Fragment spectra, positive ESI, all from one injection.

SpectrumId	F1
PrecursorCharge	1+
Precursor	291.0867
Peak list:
119.0491,3 C8H7O+
123.0444,41 C7H7O2+
139.0391,100 C7H7O3+
147.0441,15 C9H7O2+
151.0394,2 C8H7O3+
153.0547,2 C8H9O3+
161.0598,4 C10H9O2+
165.0548,20 C9H9O3+
179.0705,3 C10H11O3+
207.0648,7 C11H11O4+ (loss of C4H4O2)
291.0863,6 precursor
Annotation: epicatechin, C15H14O6, [M+H]+, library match (level 2). SMILES C1(O)Cc2c(O)cc(O)cc2OC1c1ccc(O)c(O)c1 The spectrum does not separate it from 3`,4,4`,5,7-Pentahydroxyflavan (Oc1cc(O)c2c(c1)OC(c1ccc(O)c(O)c1)CC2O). Retention time: 1.5 min.

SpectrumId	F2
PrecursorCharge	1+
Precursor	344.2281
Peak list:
80.9486,12
84.9604,10
89.0603,100 C4H9O2+ (piece *CCOCCO)
96.0964,6
133.0860,71 C6H13O3+ (piece *CCOCCOCCO)
177.1118,7 C8H17O4+ (piece *CCOCCOCCOCCO)
256.8828,10
309.2868,6
309.3611,32
327.2023,33 C14H31O8+ (loss of NH3)
338.9180,6
Annotation: Best structure, with high confidence: heptaethylene glycol, OCCOCCOCCOCCOCCOCCOCCO (C14H30O8, [M+NH4]+). Estimated probability 0.92. Retention time: 1.8 min.
Chance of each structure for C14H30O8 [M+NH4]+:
- heptaethylene glycol, OCCOCCOCCOCCOCCOCCOCCO, p=92%
- something else, p=8%

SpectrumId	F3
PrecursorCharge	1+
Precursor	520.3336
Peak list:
67.9456,2
80.9488,10
87.0450,8 C4H7O2+
89.0603,100 C4H9O2+ (piece *CCOCCO)
89.0813,2
107.0709,3
131.0710,3 C6H11O3+
133.0862,60 C6H13O3+ (piece *CCOCCOCCO)
167.0823,2
177.1120,15 C8H17O4+ (piece *CCOCCOCCOCCO)
199.0158,2
283.2286,3
315.8102,3
503.3072,7 C22H47O12+ (loss of NH3)
Annotation: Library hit: undecaethylene glycol; C22H46O12; [M+NH4]+; OCCOCCOCCOCCOCCOCCOCCOCCOCCOCCOCCO. Retention time: 2.2 min.

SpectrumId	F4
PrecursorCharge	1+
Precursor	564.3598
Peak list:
73.0654,4 C4H9O+
80.9485,13
82.9453,5
87.0448,15 C4H7O2+
89.0603,100 C4H9O2+
107.0707,4
131.0702,5 C6H11O3+
133.0861,56 C6H13O3+
177.1133,19 C8H17O4+
182.1379,3
201.0663,3
432.7821,3
478.2347,3
547.3318,5 C24H51O13+ (loss of NH3)
Annotation: Tentative: dodecaethylene glycol (C24H50O13, [M+NH4]+), OCCOCCOCCOCCOCCOCCOCCOCCOCCOCCOCCOCCO, or a close isomer. Retention time: 2.3 min.

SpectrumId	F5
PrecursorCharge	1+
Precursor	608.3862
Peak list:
80.9486,11
87.0446,13 C4H7O2+
89.0603,100 C4H9O2+ (piece *CCOCCO)
95.9730,3
133.0862,61 C6H13O3+ (piece *CCOCCOCCO)
138.8911,3
177.1120,16 C8H17O4+ (piece *CCOCCOCCOCCO)
251.8022,3
305.2764,3
397.8005,4
418.2161,4
Annotation: Best structure, with high confidence: HO-PEG13-OH, OCCOCCOCCOCCOCCOCCOCCOCCOCCOCCOCCOCCOCCO (C26H54O14, [M+NH4]+). Estimated probability 0.96. Retention time: 2.4 min.
Chance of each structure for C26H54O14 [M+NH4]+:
- HO-PEG13-OH, OCCOCCOCCOCCOCCOCCOCCOCCOCCOCCOCCOCCOCCO, p=96%
- something else, p=4%

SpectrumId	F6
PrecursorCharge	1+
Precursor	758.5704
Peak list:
54.0829,4
80.9487,10
86.0973,12 C5H12N+
125.0001,6 C2H6O4P+
156.0776,4
184.0736,100 C5H15NO4P+
206.7814,4
577.4901,5
Annotation: Level 3: PC 34:2 | C42H80NO8P | [M+H]+. Only the total of carbons and double bonds is known. Retention time: 2.6 min.

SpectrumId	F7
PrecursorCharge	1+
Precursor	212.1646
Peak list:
69.0706,31 C5H9+
81.0705,27 C6H9+
83.0862,43 C6H11+
86.0971,16 C5H12N+
88.9531,27
93.0704,25 C7H9+
97.1017,17 C7H13+
107.0860,25 C8H11+
147.9897,17
149.1326,61 C11H17+ (loss of CH5NO2)
166.1591,81 C11H20N+ (loss of CH2O2)
167.1432,24 C11H19O+ (loss of CH3NO)
170.1904,33
212.1650,100 precursor
Annotation: Ion formula C12H22NO2+; adduct and structure open. Estimated probability 1.00. Retention time: 3.3 min.

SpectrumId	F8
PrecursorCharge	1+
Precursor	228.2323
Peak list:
57.0708,2 C4H9+
81.0707,4 C6H9+
83.0862,3 C6H11+
88.0765,3 C4H10NO+
95.0862,7 C7H11+
102.0917,4 C5H12NO+
109.1018,4 C8H13+
151.1482,4 C11H19+ (loss of C3H11NO)
163.9405,6
163.9647,3
181.9509,6
182.0967,4
186.1855,55 C11H24NO+ (loss of C3H6)
228.2323,100 precursor
Annotation: C14H30NO+; most likely C14H29NO as [M+H]+. No structure assigned. Estimated probability 0.95. Retention time: 3.6 min.
Chance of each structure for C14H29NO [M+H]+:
- N-propan-2-ylundecanamide, CCCCCCCCCCC(=O)NC(C)C, p=19%
- N-propylundecanamide, CCCCCCCCCCC(=O)NCCC, p=8%
- NN-Dimethyllauramide, CCCCCCCCCCCC(=O)N(C)C, p=4%
- something else, p=69%

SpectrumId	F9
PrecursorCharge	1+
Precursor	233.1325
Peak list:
91.0548,38 C7H7+
105.0703,19 C8H9+
117.0702,14 C9H9+
129.0701,2 C10H9+
141.0698,1
155.0857,8 C12H11+ (loss of C6H6)
178.0778,3
191.0857,12 C15H11+ (loss of C3H6)
192.0940,1
203.0854,2 C16H11+ (loss of C2H6)
204.0936,4 C16H12+•
205.1013,10 C16H13+ (loss of C2H4)
218.1092,12 C17H14+•
233.1327,100 precursor
Annotation: Ion formula C18H17+; adduct and structure open. Estimated probability 1.00. Retention time: 3.6 min.

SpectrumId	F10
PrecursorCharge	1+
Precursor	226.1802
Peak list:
69.0706,11 C5H9+
81.0705,27 C6H9+
83.0861,26 C6H11+
93.0704,10 C7H9+
95.0860,23 C7H11+
97.1017,17 C7H13+
107.0859,19 C8H11+
121.1014,17 C9H13+
163.1481,34 C12H19+ (loss of CH5NO2)
173.1326,9
180.1748,75 C12H22N+ (loss of CH2O2)
181.1587,12 C12H21O+ (loss of CH3NO)
198.1854,10
226.1803,100 precursor
Annotation: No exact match. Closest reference: FA 13:1;O2 ([M+H-H2O]+ 227.1642), shifted by -0.9840 (+HN -O). 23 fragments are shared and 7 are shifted. That gives C13H24NO2+. Most simply O replaced by NH (such as acid to amide), position undetermined. The scaffold is a hypothesis. Retention time: 3.7 min.

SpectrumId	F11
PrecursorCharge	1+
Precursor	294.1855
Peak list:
91.0548,56 C7H7+
105.0703,39 C8H9+
117.0702,42 C9H9+
129.0700,2
155.0856,13 C12H11+
178.0780,3
179.0856,4
191.0856,21 C15H11+
204.0934,3
205.1013,8 C16H13+ (loss of C4H11NO)
218.1091,9
233.1326,100 C18H17+ (loss of C2H7NO)
294.1854,32 precursor
Annotation: Ion formula C20H24NO+; adduct and structure open. Estimated probability 1.00. Retention time: 3.8 min.

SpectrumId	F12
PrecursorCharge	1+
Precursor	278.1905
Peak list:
58.0659,3 C3H8N+ dimethyliminium
84.0814,8 C5H10N+
91.0548,30 C7H7+ benzyl/tropylium
105.0703,25 C8H9+
117.0702,23 C9H9+
129.0700,2 C10H9+
155.0855,7 C12H11+
178.0778,2
179.0857,3 C14H11+ (loss of C6H13N)
191.0857,13 C15H11+ (loss of C5H13N)
205.1013,6 C16H13+ (piece *C=C1c2ccccc2CCc2ccccc21)
218.1092,6 C17H14+•
233.1326,37 C18H17+ (loss of C2H7N)
278.1905,100 precursor
Annotation: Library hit: Amitriptyline; C20H23N; [M+H]+; CN(C)CCC=C1c2ccccc2CCc2ccccc21. Retention time: 3.8 min.

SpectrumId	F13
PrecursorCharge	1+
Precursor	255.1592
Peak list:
57.0707,7 C4H9+
80.9486,4
95.0860,5 C7H11+
109.1016,19 C8H13+
125.0965,4 C8H13O+
135.0807,4 C9H11O+
137.0963,7 C9H13O+
139.0755,12 C8H11O2+
149.1325,11 C11H17+
151.1482,11 C11H19+
167.1430,8 C11H19O+ (loss of C3H4O3)
191.1430,4 C13H19O+ (loss of CH2O2 + H2O)
195.1381,100 C12H19O2+ (loss of C2H4O2)
255.1589,10 precursor
Annotation: Ion formula C14H23O4+; adduct and structure open. Estimated probability 0.99. Retention time: 3.9 min.

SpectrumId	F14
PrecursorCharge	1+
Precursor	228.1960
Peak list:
55.0551,15 C4H7+
67.0550,27 C5H7+
69.0706,18 C5H9+
81.0705,43 C6H9+
83.0862,38 C6H11+
95.0860,100 C7H11+
97.1017,30 C7H13+
109.1016,56 C8H13+
119.0857,17 C9H11+
133.1014,18 C10H13+ (loss of C3H13NO2)
175.1482,66 C13H19+ (loss of 2 H2O + NH3)
186.1852,29 C11H24NO+ (loss of C2H2O)
193.1588,26 C13H21O+ (loss of H2O + NH3)
228.1968,26 precursor
Annotation: Ion formula C13H26NO2+; adduct and structure open. Estimated probability 1.00. Retention time: 3.9 min.

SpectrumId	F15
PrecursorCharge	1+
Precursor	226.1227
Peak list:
83.0861,2
84.9603,7
91.0548,100 C7H7+
143.9969,4
148.0757,9 C9H10NO+ (loss of C6H6)
162.0073,16
180.1747,4
181.1013,10 C14H13+ (loss of CH3NO)
185.0238,3
185.1281,3
226.1231,16 precursor
Annotation: Ion formula C15H16NO+; adduct and structure open. Estimated probability 1.00. Retention time: 4.2 min.

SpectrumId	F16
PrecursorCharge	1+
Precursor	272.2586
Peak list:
57.0708,3
86.0607,8 C4H8NO+
100.0762,18 C5H10NO+
118.0865,3
254.2480,100 C16H32NO+ (loss of H2O)
272.2586,41 precursor
Annotation: C16H34NO2+; most likely C16H33NO2 as [M+H]+. No structure assigned. Estimated probability 0.81. Retention time: 4.3 min.
Chance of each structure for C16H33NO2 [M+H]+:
- CCCCCCCCCCCCN1CCOC(O)C1 (in silico), p=11%
- something else, p=89%

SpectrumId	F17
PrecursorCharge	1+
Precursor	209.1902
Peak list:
57.0707,12 C4H9+
83.0862,14 C6H11+
84.9603,24
85.1018,17 C6H13+
95.0861,20 C7H11+
107.0860,13 C8H11+
109.1016,11 C8H13+
121.1014,9 C9H13+ (loss of C5H12O)
125.0963,21 C8H13O+ (loss of C6H12)
135.1170,21 C10H15+ (loss of C4H10O)
143.9969,12
153.1275,32 C10H17O+ (loss of C4H8)
167.1432,9 C11H19O+ (loss of C3H6)
209.1901,100 precursor
Annotation: Ion formula C14H25O+; adduct and structure open. Estimated probability 1.00. Retention time: 4.4 min.
Chance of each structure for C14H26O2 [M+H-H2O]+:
- 2,4,7,9-Tetramethyl-5-decyne-4,7-diol, CC(C)CC(C)(O)C#CC(C)(O)CC(C)C, p=29%
- something else, p=71%

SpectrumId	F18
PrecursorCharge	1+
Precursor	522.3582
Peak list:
107.0860,6 C8H11+
120.0810,95 C8H10N+
147.1168,6 C11H15+
149.1326,6 C11H17+
159.1169,6 C12H15+
161.1325,8 C12H17+
166.0863,100 C9H12NO2+
175.1482,8 C13H19+
177.1274,6 C12H17O+
201.1639,10 C15H21+
215.1794,7 C16H23+
321.2578,16 C24H33+
339.2684,17 C24H35O+
504.3474,16 C33H46NO3+ (loss of H2O)
Annotation: Putatively Phenylalanine conjugated chenodeoxycholic acid (C33H49NO5, [M+H-H2O]+): CC(CCC(=O)NC(Cc1ccccc1)C(=O)O)C1CCC2C3C(O)CC4CC(O)CCC4(C)C3CCC12C Could also be Phe-HDCA (CC(CCC(=O)NC(Cc1ccccc1)C(=O)O)C1CCC2C3CC(O)C4CC(O)CCC4(C)C3CCC12C). Retention time: 4.6 min.

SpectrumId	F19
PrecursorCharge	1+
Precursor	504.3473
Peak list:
107.0859,7 C8H11+
120.0811,76 C8H10N+
147.1169,8 C11H15+
149.1326,7 C11H17+
159.1169,7 C12H15+
161.1325,9 C12H17+
166.0864,100 C9H12NO2+
175.1482,9 C13H19+
201.1639,13 C15H21+
215.1794,14 C16H23+
248.1283,7 C14H18NO3+
321.2577,18 C24H33+
339.2684,20 C24H35O+
504.3476,18 precursor
Annotation: Ion formula C33H46NO3+; adduct and structure open. Likely class: Steroids and steroid derivatives. Estimated probability 1.00. Co-elutes with F18, which gives this ion as a fragment: possibly formed in the source. Retention time: 4.6 min.

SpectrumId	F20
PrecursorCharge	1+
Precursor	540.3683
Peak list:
120.0810,79 C8H10N+
147.1168,5 C11H15+
149.1326,4 C11H17+
159.1169,4 C12H15+
161.1326,7 C12H17+
166.0863,100 C9H12NO2+
175.1482,6 C13H19+
177.1273,4 C12H17O+
201.1638,7 C15H21+
215.1794,6 C16H23+
248.1280,5 C14H18NO3+
321.2577,14 C24H33+
339.2683,16 C24H35O+
504.3474,20 C33H46NO3+ (loss of 2 H2O)
Annotation: C33H49NO5, seen as [M+H]+. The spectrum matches Phenylalanine conjugated chenodeoxycholic acid, O=C(O)C(Cc1ccccc1)NC(=O)CCC(C)C1CCC2C3C(O)CC4CC(O)CCC4(C)C3CCC12C (MSI level 2). Alternative with the same formula: Phe-HDCA (CC(CCC(=O)NC(Cc1ccccc1)C(=O)O)C1CCC2C3CC(O)C4CC(O)CCC4(C)C3CCC12C). Retention time: 4.6 min.

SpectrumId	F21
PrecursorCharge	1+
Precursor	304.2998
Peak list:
58.0660,14 C3H8N+
91.0548,42 C7H7+
136.1120,1
212.2375,25 C14H30N+ (loss of C7H8)
304.3001,100 precursor
Annotation: [M]+ of C21H38N: Benzododecinium, CCCCCCCCCCCC[N+](C)(C)Cc1ccccc1, or an isomer much like it. Likely class: Benzene and substituted derivatives. Estimated probability 0.97. Retention time: 5.0 min.
Chance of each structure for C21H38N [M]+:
- Benzododecinium, CCCCCCCCCCCC[N+](C)(C)Cc1ccccc1, p=97%
- something else, p=3%

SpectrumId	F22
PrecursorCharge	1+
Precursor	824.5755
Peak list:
57.0706,5
67.0550,10
71.0738,7
71.0863,5 C5H11+
79.0550,4
81.0706,12 C6H9+
86.0971,100 C5H12N+
93.0705,4 C7H9+
95.0860,14 C7H11+
109.1015,7 C8H13+
146.9819,98 C2H5NaO4P+
184.0737,20
641.5118,48
765.5057,11 C41H75NaO9P+ (loss of C3H9N)
Annotation: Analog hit: PC 34:1 | [M+Na]+ | delta +42.0106 | +C2H2O. 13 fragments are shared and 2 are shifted. That gives C44H84NO9P ([M+Na]+). Treat the relationship as a lead only. Retention time: 5.5 min.

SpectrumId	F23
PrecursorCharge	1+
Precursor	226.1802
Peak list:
67.0549,36 C5H7+
81.0705,100 C6H9+
83.0861,26 C6H11+
93.0704,39 C7H9+
95.0860,88 C7H11+
107.0859,64 C8H11+
121.1014,29 C9H13+
131.0856,42 C10H11+ (loss of C3H13NO2)
163.1481,38 C12H19+ (loss of CH5NO2)
173.1325,90 C13H17+ (loss of 2 H2O + NH3)
180.1747,24 C12H22N+ (loss of CH2O2)
191.1431,24 C13H19O+ (loss of H2O + NH3)
209.1536,27 C13H21O2+ (loss of NH3)
226.1801,62 precursor
Annotation: Ion formula C13H24NO2+; adduct and structure open. Estimated probability 1.00. Retention time: 5.7 min.

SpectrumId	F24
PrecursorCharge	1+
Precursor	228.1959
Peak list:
55.0550,14 C4H7+
67.0549,26 C5H7+
69.0706,19 C5H9+
81.0705,40 C6H9+
83.0861,43 C6H11+
95.0860,100 C7H11+
97.1016,30 C7H13+
109.1015,64 C8H13+
119.0857,17 C9H11+
133.1013,22 C10H13+ (loss of C3H13NO2)
151.1481,12 C11H19+ (loss of C2H7NO2)
175.1482,72 C13H19+ (loss of 2 H2O + NH3)
193.1588,31 C13H21O+ (loss of H2O + NH3)
228.1960,16 precursor
Annotation: Ion formula C13H26NO2+; adduct and structure open. Estimated probability 1.00. Retention time: 5.7 min.

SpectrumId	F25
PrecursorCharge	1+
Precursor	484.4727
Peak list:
57.0707,5 C4H9+
70.0659,6 C4H8N+
71.0862,4 C5H11+
85.1017,2
88.0763,15 C4H10NO+
102.0918,13 C5H12NO+
227.2006,3 C14H27O2+
228.2323,76 C14H30NO+
246.2428,5 C14H32NO2+
255.2318,25 C16H31O2+
256.2635,27 C16H34NO+
283.2632,67 C18H35O2+
284.2946,3 C18H38NO+
484.4727,100 precursor
Annotation: Best ion formula, uncertain: C30H62NO3+. Estimated probability 0.75. Retention time: 5.7 min.

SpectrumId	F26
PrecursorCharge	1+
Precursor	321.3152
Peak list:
55.0550,17 C4H7+
57.0707,19 C4H9+
67.0549,16 C5H7+
69.0706,44 C5H9+
81.0705,33 C6H9+
83.0861,43 C6H11+
95.0860,40 C7H11+
97.1016,43 C7H13+
109.1015,26 C8H13+
111.1172,19 C8H15+
123.1170,15 C9H15+
135.1169,15 C10H15+
303.3047,25 C22H39+ (loss of H2O)
321.3151,100 precursor
Annotation: Ion formula C22H41O+; adduct and structure open. Estimated probability 1.00. Retention time: 6.0 min.

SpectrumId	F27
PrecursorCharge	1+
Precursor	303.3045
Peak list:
67.0549,11 C5H7+
81.0704,26 C6H9+
83.0860,8 C6H11+
93.0705,14 C7H9+
95.0860,22 C7H11+
107.0858,13 C8H11+
109.1015,15 C8H13+
121.1014,33 C9H13+
123.1170,8 C9H15+
135.1170,33 C10H15+
149.1327,20 C11H17+
163.1480,8 C12H19+
175.0343,12
303.3056,100 precursor
Annotation: Ion formula C22H39+; adduct and structure open. May be an in-source fragment. Estimated probability 0.98. Retention time: 6.0 min.

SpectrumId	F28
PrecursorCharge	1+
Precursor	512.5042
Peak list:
57.0707,5 C4H9+
70.0658,5 C4H8N+
71.0862,4 C5H11+
85.1017,2
88.0762,15 C4H10NO+
102.0918,13 C5H12NO+
228.2323,12 C14H30NO+
256.2635,100 C16H34NO+
274.2740,6 C16H36NO2+
283.2632,91 C18H35O2+
311.2944,9 C20H39O2+
512.5042,93 precursor
Annotation: Ion formula C32H66NO3+; adduct and structure open. Estimated probability 0.99. Retention time: 6.1 min.

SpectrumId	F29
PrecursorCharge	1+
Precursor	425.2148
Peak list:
121.0628,12 C6H10NaO+
123.0419,100 C5H8NaO2+
137.0576,30 C6H10NaO2+
162.9980,42
177.0892,13 C9H14NaO2+
179.0682,36 C8H12NaO3+
181.0835,38 C8H14NaO3+
193.0840,25 C9H14NaO3+
195.0995,18 C9H16NaO3+
235.1307,13 C12H20NaO3+
237.1097,79 C11H18NaO4+
295.1519,19 C14H24NaO5+
351.1776,17 C17H28NaO6+ (loss of C3H6O2)
425.2144,83 precursor
Annotation: C20H34NaO8+; most likely C20H34O8 as [M+Na]+. No structure assigned. Estimated probability 0.90. Retention time: 6.4 min.

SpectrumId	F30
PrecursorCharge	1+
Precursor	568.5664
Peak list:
57.0707,8 C4H9+
70.0659,7
71.0863,5 C5H11+
88.0763,19
90.9772,5
102.0918,16
158.9644,4
226.9513,5
283.2633,33 C18H35O2+
284.2949,100 C18H38NO+
302.3053,6 C18H40NO2+
311.2945,86 C20H39O2+
312.3260,35 C20H42NO+
568.5668,97 precursor
Annotation: Ion formula C36H74NO3+; adduct and structure open. Estimated probability 0.99. Retention time: 6.6 min.

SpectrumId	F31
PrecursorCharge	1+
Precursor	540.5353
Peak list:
57.0707,7 C4H9+
64.9782,29
70.0659,6 C4H8N+
88.0763,19 C4H10NO+
90.9771,5
102.0918,16 C5H12NO+
132.9874,5
200.9525,37
256.2635,93 C16H34NO+
274.2734,5
283.2631,30 C18H35O2+
284.2950,32 C18H38NO+
311.2946,79 C20H39O2+
540.5356,100 precursor
Annotation: Ion formula C34H70NO3+; adduct and structure open. Estimated probability 0.99. Retention time: 6.6 min.

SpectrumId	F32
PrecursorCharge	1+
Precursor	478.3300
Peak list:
57.0707,5 C4H9+
64.9780,3
71.0737,6
71.0864,5 C5H11+
81.0705,3 C6H9+
83.0861,3
86.0971,73 C5H12N+
95.0861,4 C7H11+
125.0002,16 C2H6O4P+
163.0157,23 C5H8O4P+
181.0267,4 C5H10O5P+
184.0735,7 C5H15NO4P+
419.2560,13 C21H40O6P+ (loss of C3H9N)
478.3298,100 precursor
Annotation: Lipid LPC 16:0 (C24H50NO7P, [M+H-H2O]+); chains and positions are not fixed. Estimated probability 0.95. Retention time: 7.8 min.

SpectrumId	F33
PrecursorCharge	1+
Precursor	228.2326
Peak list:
81.0704,6 C6H9+
83.0860,3 C6H11+
95.0862,9 C7H11+
97.1017,4 C7H13+
104.9186,3
109.1017,6 C8H13+
118.1524,2
128.9511,4
151.1482,4 C11H19+ (loss of C3H11NO)
163.9405,6
181.9509,6
182.0969,4
186.1853,66 C11H24NO+ (loss of C3H6)
228.2324,100 precursor
Annotation: C14H30NO+; most likely C14H29NO as [M+H]+. No structure assigned. Estimated probability 0.94. Retention time: 8.4 min.
Chance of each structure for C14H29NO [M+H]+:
- N-propan-2-ylundecanamide, CCCCCCCCCCC(=O)NC(C)C, p=19%
- N-propylundecanamide, CCCCCCCCCCC(=O)NCCC, p=8%
- NN-Dimethyllauramide, CCCCCCCCCCCC(=O)N(C)C, p=4%
- something else, p=69%

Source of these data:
Instrument: Q Exactive
Study design: Mouse fecal samples from ApoE knockout mice were analysed by LC-MS/MS to validate novel bile acid conjugates annotated by the COSMIC workflow. Runs include synthetic bile acid standards, fecal samples and samples spiked with standards.
Sample: material: phenylalanine-conjugated bile acid standard; run type: standard
Data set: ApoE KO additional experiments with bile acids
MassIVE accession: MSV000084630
